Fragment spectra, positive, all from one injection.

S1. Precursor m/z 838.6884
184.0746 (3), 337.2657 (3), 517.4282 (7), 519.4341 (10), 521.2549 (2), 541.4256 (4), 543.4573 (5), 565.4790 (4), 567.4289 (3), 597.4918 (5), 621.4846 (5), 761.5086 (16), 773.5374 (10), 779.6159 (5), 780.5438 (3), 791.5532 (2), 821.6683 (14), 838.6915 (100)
Level 3: TG 50:7 | C53H88O6 | [M+NH4]+. Sum composition; the individual chains are not resolved. RT = 9.4 min.
Assigned peaks: 517.4282 C33H57O4+; 541.4256 C35H57O4+; 567.4289 C36H57NO4+•; 597.4918 C39H65O4+; 779.6159 C50H83O6+ (C3H9N lost); 821.6683 C53H89O6+ (NH3 lost); 838.6915 C53H92NO6+ (precursor)

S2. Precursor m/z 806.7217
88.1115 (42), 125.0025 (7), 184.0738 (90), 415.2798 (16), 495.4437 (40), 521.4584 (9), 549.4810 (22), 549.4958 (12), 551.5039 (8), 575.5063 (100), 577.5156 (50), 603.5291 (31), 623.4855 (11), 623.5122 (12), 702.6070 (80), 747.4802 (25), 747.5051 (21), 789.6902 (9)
The ion is best explained as C50H96NO6+. RT = 9.3 min.
Assigned peaks: 88.1115 C5H14N+; 184.0738 C9H12O4+•; 495.4437 C31H59O4+; 521.4584 C33H61O4+; 551.5039 C35H67O4+; 575.5063 C37H67O4+; 623.5122 C37H69NO6+•

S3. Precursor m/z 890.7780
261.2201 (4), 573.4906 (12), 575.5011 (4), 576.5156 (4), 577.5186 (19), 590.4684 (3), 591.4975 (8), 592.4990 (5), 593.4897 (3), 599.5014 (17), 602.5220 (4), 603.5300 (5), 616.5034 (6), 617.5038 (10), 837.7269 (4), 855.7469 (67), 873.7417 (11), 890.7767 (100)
Likely formula C55H100O7 ([M+NH4]+, ion C55H104NO7+). Likely class: Glycerolipids. Confidence 0.98. RT = 9.3 min.
Assigned peaks: 573.4906 C37H65O4+; 575.5011 C37H67O4+; 577.5186 C37H69O4+; 591.4975 C37H67O5+; 617.5038 C38H67NO5+•; 855.7469 C55H99O6+ (H2O + NH3 lost); 890.7767 C55H104NO7+ (precursor)

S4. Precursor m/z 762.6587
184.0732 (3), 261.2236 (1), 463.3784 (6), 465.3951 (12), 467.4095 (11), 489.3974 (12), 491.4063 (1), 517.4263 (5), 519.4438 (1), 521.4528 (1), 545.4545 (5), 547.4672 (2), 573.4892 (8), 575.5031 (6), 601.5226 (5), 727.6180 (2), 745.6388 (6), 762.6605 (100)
Lipid: TG 44:3 (C47H84O6, [M+NH4]+). RT = 9.3 min.
Assigned peaks: 463.3784 C29H51O4+; 465.3951 C29H53O4+; 467.4095 C29H55O4+; 489.3974 C31H53O4+; 517.4263 C33H57O4+; 519.4438 C33H59O4+; 545.4545 C35H61O4+; 573.4892 C37H65O4+; 575.5031 C37H67O4+; 601.5226 C39H69O4+; 745.6388 C47H85O6+ (NH3 lost); 762.6605 C47H88NO6+ (precursor)

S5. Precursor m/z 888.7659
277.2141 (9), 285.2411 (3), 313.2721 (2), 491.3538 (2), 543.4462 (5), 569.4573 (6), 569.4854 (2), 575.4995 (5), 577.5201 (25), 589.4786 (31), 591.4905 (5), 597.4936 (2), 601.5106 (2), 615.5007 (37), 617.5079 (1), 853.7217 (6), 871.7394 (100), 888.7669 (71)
Likely formula C55H98O7 ([M+NH4]+, ion C55H102NO7+). Confidence 1.00. RT = 9.4 min.
Assigned peaks: 577.5201 C37H69O4+; 615.5007 C39H67O5+; 871.7394 C55H99O7+ (NH3 lost); 888.7669 C55H102NO7+ (precursor)

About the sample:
Sample metadata: method: positive mode; run type: pooled QC
Title: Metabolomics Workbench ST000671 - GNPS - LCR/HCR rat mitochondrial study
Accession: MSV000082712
